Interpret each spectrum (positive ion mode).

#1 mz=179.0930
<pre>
137.0826=999 C6H9N4+ (loss of C2H2O)
95.0605=270 C5H7N2+ (loss of C3H4N2O)
179.0932=230 C8H11N4O+ precursor
81.0449=166 C4H5N2+ (loss of C4H6N2O)
161.0822=164 C8H9N4+ (loss of H2O)
110.0715=107 C5H8N3+ (loss of C3H3NO)
138.1029=98
96.0557=97 C4H6N3+ (loss of C4H5NO)
122.0716=97 C6H8N3+ (loss of C2H3NO)
138.0859=77
</pre>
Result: The ion is C8H11N4O+. Elutes at 7.8 min.

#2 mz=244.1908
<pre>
226.1804=999 C13H24NO2+ (loss of H2O)
180.1751=351 C12H22N+ (loss of CH2O2 + H2O)
227.1835=211
163.1483=202 C12H19+ (loss of CH7NO3)
176.9721=164
107.9670=153
81.0701=143 C6H9+
180.9556=136
121.1015=117 C9H13+
208.1700=116 C13H22NO+ (loss of 2 H2O)
</pre>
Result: The ion is C13H26NO3+. Elutes at 8.4 min.

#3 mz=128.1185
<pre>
111.0919=999 C6H11N2+ (loss of NH3)
70.0655=265 C4H8N+ (loss of C2H6N2)
59.0609=193 C2H7N2+ (loss of C4H7N)
128.1185=160 C6H14N3+ precursor
60.0449=132
85.0762=91 C4H9N2+ (loss of C2H5N)
83.0606=80 C4H7N2+ (loss of C2H7N)
112.0952=67
84.0809=64 C5H10N+ (loss of CH4N2)
</pre>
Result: The ion is C6H14N3+. Elutes at 7.9 min.
Structure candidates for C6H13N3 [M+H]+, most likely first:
- 2-(2-methyl-4,5-dihydroimidazol-1-yl)ethanamine, CC1=NCCN1CCN: 10%
- none of these: 90%

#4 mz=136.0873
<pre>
136.0873=999 C7H10N3+ precursor
95.0604=498 C5H7N2+ (loss of C2H3N)
109.0762=443 C6H9N2+ (loss of HCN)
96.0682=341
111.0555=233
96.0556=190 C4H6N3+ (loss of C3H4)
93.0448=124 C5H5N2+ (loss of C2H5N)
134.0716=116
68.0498=113 C4H6N+ (loss of C3H4N2)
55.0422=113
</pre>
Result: The ion is C7H10N3+. Elutes at 8.1 min.

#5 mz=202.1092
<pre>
161.0824=999 C8H9N4+ (loss of C2H3N)
202.1093=377 C10H12N5+ precursor
120.0559=207 C6H6N3+ (loss of C4H6N2)
179.0931=157
79.0293=113 C4H3N2+
93.0448=90 C5H5N2+
162.0856=87
121.0637=72
134.0717=70 C7H8N3+ (loss of C3H4N2)
163.0980=56 C8H11N4+ (loss of C2HN)
</pre>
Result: The ion is C10H12N5+. Elutes at 8.0 min.

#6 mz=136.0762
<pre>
91.0543=999 C7H7+ (loss of CH3NO)
136.0762=523 C8H10NO+ precursor
95.0605=371
128.9510=197
96.0444=165 C5H6NO+ (loss of C3H4)
55.9350=117
81.0701=80 C6H9+ (loss of C2HNO)
110.0603=78 C6H8NO+ (loss of C2H2)
111.0555=71
120.0447=67 C7H6NO+ (loss of CH4)
</pre>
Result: The ion is C8H10NO+. Elutes at 9.3 min.

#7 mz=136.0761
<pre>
91.0543=999 C7H7+ (loss of CH3NO)
95.0605=536
136.0762=525 C8H10NO+ precursor
128.9511=257
96.0444=168 C5H6NO+ (loss of C3H4)
55.9349=151
111.0556=111
92.0577=94
81.0701=86 C6H9+ (loss of C2HNO)
88.9686=85
</pre>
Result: The ion is C8H10NO+. Elutes at 9.1 min.

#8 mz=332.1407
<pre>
332.1407=999 C17H19FN3O3+ precursor
288.1506=221 C16H19FN3O+ (loss of CO2)
245.1090=93 C14H14FN2O+ (loss of C3H5NO2)
268.8704=57
268.1445=42 C16H18N3O+ (loss of CHFO2)
289.1542=37
152.9474=35
286.8803=35
197.9859=34
246.8850=32
</pre>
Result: Ion C17H19FN3O3+, likely [M+H]+ of C17H18FN3O3; structure open. Elutes at 8.4 min.

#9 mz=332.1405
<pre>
332.1407=999 C17H19FN3O3+ precursor
288.1509=266 C16H19FN3O+ (loss of CO2)
245.1087=153
289.1543=53
128.9538=42
246.1120=34
268.1447=31 C16H18N3O+ (loss of CHFO2)
90.9767=28
205.0773=26
231.0566=23 C12H8FN2O2+
</pre>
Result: Ion C17H19FN3O3+, likely [M+H]+ of C17H18FN3O3; structure open. Likely class: Quinolines and derivatives. Elutes at 8.3 min.

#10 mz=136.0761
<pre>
91.0543=999 C7H7+ (loss of CH3NO)
136.0761=429 C8H10NO+ precursor
95.0605=355
96.0445=159 C5H6NO+ (loss of C3H4)
128.9511=139
55.9349=82
120.0447=65 C7H6NO+ (loss of CH4)
95.0857=57
92.0576=57
109.0762=54
</pre>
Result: The ion is C8H10NO+. Elutes at 10.0 min.

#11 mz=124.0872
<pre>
124.0873=999 C6H10N3+ precursor
83.0606=270 C4H7N2+ (loss of C2H3N)
81.0449=264 C4H5N2+ (loss of C2H5N)
82.0527=164
54.0344=37 C3H4N+ (loss of C3H6N2)
107.0606=35 C6H7N2+ (loss of NH3)
56.0500=17 C3H6N+ (loss of C3H4N2)
95.0605=14 C5H7N2+ (loss of CH3N)
68.0499=12 C4H6N+ (loss of C2H4N2)
</pre>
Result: The ion is C6H10N3+. Elutes at 7.8 min.

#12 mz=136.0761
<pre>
91.0543=999 C7H7+ (loss of CH3NO)
136.0761=498 C8H10NO+ precursor
95.0604=430
128.9511=208
96.0444=149 C5H6NO+ (loss of C3H4)
55.9349=148
110.0604=76 C6H8NO+ (loss of C2H2)
92.0577=72
111.0555=68
81.0701=67 C6H9+ (loss of C2HNO)
</pre>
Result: The ion is C8H10NO+. Elutes at 9.4 min.

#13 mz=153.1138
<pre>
112.0871=999 C5H10N3+ (loss of C2H3N)
153.1137=594 C7H13N4+ precursor
111.0793=465
136.0874=455 C7H10N3+ (loss of NH3)
111.0919=361 C6H11N2+ (loss of CH2N2)
110.0715=357 C5H8N3+ (loss of C2H5N)
95.0605=311 C5H7N2+ (loss of C2H6N2)
70.0655=214 C4H8N+ (loss of C3H5N3)
109.0762=201 C6H9N2+ (loss of CH4N2)
71.0607=158 C3H7N2+ (loss of C4H6N2)
</pre>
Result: The ion is C7H13N4+. Elutes at 7.8 min.

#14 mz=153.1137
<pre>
112.0871=999 C5H10N3+ (loss of C2H3N)
153.1137=683 C7H13N4+ precursor
136.0874=484 C7H10N3+ (loss of NH3)
111.0919=375 C6H11N2+ (loss of CH2N2)
111.0792=304
95.0605=288 C5H7N2+ (loss of C2H6N2)
110.0715=275 C5H8N3+ (loss of C2H5N)
70.0655=184 C4H8N+ (loss of C3H5N3)
109.0763=158 C6H9N2+ (loss of CH4N2)
97.0762=145 C5H9N2+ (loss of C2H4N2)
</pre>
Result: The ion is C7H13N4+. Elutes at 8.1 min.

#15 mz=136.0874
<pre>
136.0874=999 C7H10N3+ precursor
95.0605=526 C5H7N2+ (loss of C2H3N)
111.0555=396
109.0763=375 C6H9N2+ (loss of HCN)
96.0557=247 C4H6N3+ (loss of C3H4)
96.0683=223
68.0499=142 C4H6N+ (loss of C3H4N2)
93.0448=96 C5H5N2+ (loss of C2H5N)
55.0422=88
110.0715=86 C5H8N3+ (loss of C2H2)
</pre>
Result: The ion is C7H10N3+. Elutes at 8.3 min.

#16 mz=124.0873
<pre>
124.0873=999 C6H10N3+ precursor
81.0449=142 C4H5N2+ (loss of C2H5N)
83.0606=141 C4H7N2+ (loss of C2H3N)
82.0527=103
107.0605=25 C6H7N2+ (loss of NH3)
54.0344=22 C3H4N+ (loss of C3H6N2)
56.0500=9 C3H6N+ (loss of C3H4N2)
68.0499=8 C4H6N+ (loss of C2H4N2)
84.0639=7
95.0605=7 C5H7N2+ (loss of CH3N)
</pre>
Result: The ion is C6H10N3+. Elutes at 8.2 min.

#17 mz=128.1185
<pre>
111.0919=999 C6H11N2+ (loss of NH3)
70.0655=478 C4H8N+ (loss of C2H6N2)
85.0762=327 C4H9N2+ (loss of C2H5N)
59.0609=253 C2H7N2+ (loss of C4H7N)
128.1186=201 C6H14N3+ precursor
60.0449=106
111.0556=100
86.0602=95
83.0606=79 C4H7N2+ (loss of C2H7N)
58.0656=67 C3H8N+ (loss of C3H6N2)
</pre>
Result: The ion is C6H14N3+. Elutes at 8.3 min.
Structure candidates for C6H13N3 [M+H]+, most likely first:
- 2-(2-methyl-4,5-dihydroimidazol-1-yl)ethanamine, CC1=NCCN1CCN: 10%
- none of these: 90%

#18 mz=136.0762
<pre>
91.0544=999 C7H7+ (loss of CH3NO)
136.0762=527 C8H10NO+ precursor
95.0605=451
128.9512=167
96.0444=166 C5H6NO+ (loss of C3H4)
81.0700=118 C6H9+ (loss of C2HNO)
92.0576=104
55.9349=98
120.0446=69 C7H6NO+ (loss of CH4)
110.0604=45 C6H8NO+ (loss of C2H2)
</pre>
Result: The ion is C8H10NO+. Elutes at 9.8 min.

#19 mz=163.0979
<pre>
122.0715=999 C6H8N3+ (loss of C2H3N)
163.0979=816 C8H11N4+ precursor
136.0873=456 C7H10N3+ (loss of HCN)
54.0344=416 C3H4N+
123.0792=392 C6H9N3+•
82.0527=386
81.0449=384 C4H5N2+ (loss of C4H6N2)
97.0761=163 C5H9N2+ (loss of C3H2N2)
140.0822=127
80.0371=101 C4H4N2+•
</pre>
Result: The ion is C8H11N4+. Elutes at 7.9 min.

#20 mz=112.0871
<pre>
112.0871=999 C5H10N3+ precursor
70.0655=329 C4H8N+ (loss of CH2N2)
83.0605=294 C4H7N2+ (loss of CH3N)
71.0607=203 C3H7N2+ (loss of C2H3N)
96.0808=121
95.0604=104 C5H7N2+ (loss of NH3)
68.0498=95 C4H6N+ (loss of CH4N2)
85.0761=82 C4H9N2+ (loss of HCN)
110.0715=75
54.0344=60 C3H4N+ (loss of C2H6N2)
</pre>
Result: The ion is C5H10N3+. Elutes at 8.0 min.

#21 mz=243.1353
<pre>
202.1093=999 C10H12N5+ (loss of C2H3N)
220.1195=772
161.0824=772 C8H9N4+ (loss of C4H6N2)
179.0931=300
226.1805=288
107.9670=242
243.1353=174 C12H15N6+ precursor
221.1230=130
121.1016=105
203.1132=86
</pre>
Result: The ion is C12H15N6+. This ion alone may not settle the call. Elutes at 7.9 min.

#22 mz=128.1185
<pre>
111.0919=999 C6H11N2+ (loss of NH3)
70.0655=229 C4H8N+ (loss of C2H6N2)
59.0609=165 C2H7N2+ (loss of C4H7N)
128.1186=163 C6H14N3+ precursor
60.0449=124
85.0762=77 C4H9N2+ (loss of C2H5N)
112.0952=62
83.0606=60 C4H7N2+ (loss of C2H7N)
84.0809=50 C5H10N+ (loss of CH4N2)
</pre>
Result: The ion is C6H14N3+. Elutes at 8.1 min.
Structure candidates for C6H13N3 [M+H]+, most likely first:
- 2-(2-methyl-4,5-dihydroimidazol-1-yl)ethanamine, CC1=NCCN1CCN: 10%
- none of these: 90%

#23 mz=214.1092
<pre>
174.0906=999 C9H10N4+•
173.0826=892 C9H9N4+ (loss of C2H3N)
132.0560=581 C7H6N3+ (loss of C4H6N2)
214.1091=427 C11H12N5+ precursor
134.0716=310 C7H8N3+ (loss of C4H4N2)
175.0988=249 C9H11N4+ (loss of C2HN)
133.0638=235 C7H7N3+•
91.0291=160 C5H3N2+
188.1061=141 C10H12N4+•
146.0717=138 C8H8N3+ (loss of C3H4N2)
</pre>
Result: The ion is C11H12N5+. Elutes at 8.0 min.

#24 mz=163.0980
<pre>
163.0980=999 C8H11N4+ precursor
122.0715=829 C6H8N3+ (loss of C2H3N)
123.0793=310 C6H9N3+•
82.0528=299
81.0449=295 C4H5N2+ (loss of C4H6N2)
136.0873=276 C7H10N3+ (loss of HCN)
54.0344=254 C3H4N+
148.0873=238
107.0606=158 C6H7N2+ (loss of C2H4N2)
124.0873=137 C6H10N3+ (loss of C2HN)
</pre>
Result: The ion is C8H11N4+. Elutes at 8.3 min.

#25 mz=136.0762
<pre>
91.0543=999 C7H7+ (loss of CH3NO)
95.0605=402
136.0762=397 C8H10NO+ precursor
128.9510=155
96.0445=117 C5H6NO+ (loss of C3H4)
92.0576=92
55.9349=92
110.0603=75 C6H8NO+ (loss of C2H2)
111.0555=55
109.0650=53 C7H9O+ (loss of HCN)
</pre>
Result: The ion is C8H10NO+. Elutes at 9.6 min.

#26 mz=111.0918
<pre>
111.0919=999 C6H11N2+ precursor
70.0655=429 C4H8N+ (loss of C2H3N)
69.0451=254 C3H5N2+ (loss of C3H6)
71.0607=233 C3H7N2+ (loss of C3H4)
68.0499=170 C4H6N+ (loss of C2H5N)
83.0606=137 C4H7N2+ (loss of C2H4)
95.0605=132 C5H7N2+ (loss of CH4)
88.0043=112
70.0529=84
85.0762=70 C4H9N2+ (loss of C2H2)
</pre>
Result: The ion is C6H11N2+. Elutes at 7.8 min.

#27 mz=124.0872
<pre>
124.0873=999 C6H10N3+ precursor
81.0449=308 C4H5N2+ (loss of C2H5N)
83.0605=238 C4H7N2+ (loss of C2H3N)
82.0527=159
54.0344=43 C3H4N+ (loss of C3H6N2)
107.0606=35 C6H7N2+ (loss of NH3)
56.0500=19 C3H6N+ (loss of C3H4N2)
95.0605=17 C5H7N2+ (loss of CH3N)
68.0498=15 C4H6N+ (loss of C2H4N2)
97.0761=14 C5H9N2+ (loss of HCN)
</pre>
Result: The ion is C6H10N3+. Elutes at 8.0 min.

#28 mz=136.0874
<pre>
136.0874=999 C7H10N3+ precursor
95.0605=534 C5H7N2+ (loss of C2H3N)
109.0763=434 C6H9N2+ (loss of HCN)
96.0683=321
96.0557=232 C4H6N3+ (loss of C3H4)
111.0555=227
93.0449=157 C5H5N2+ (loss of C2H5N)
134.0717=144
55.0422=122
68.0499=115 C4H6N+ (loss of C3H4N2)
</pre>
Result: The ion is C7H10N3+. Elutes at 7.9 min.

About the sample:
Organism: Homo sapiens
Mass spectrometer: Q Exactive
Study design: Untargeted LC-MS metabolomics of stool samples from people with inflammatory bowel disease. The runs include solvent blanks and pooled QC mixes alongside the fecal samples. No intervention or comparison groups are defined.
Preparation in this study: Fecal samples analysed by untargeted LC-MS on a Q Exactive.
Material: feces
Clinical group: inflammatory bowel disease
Study: IBD Stool Samples Metabolomics
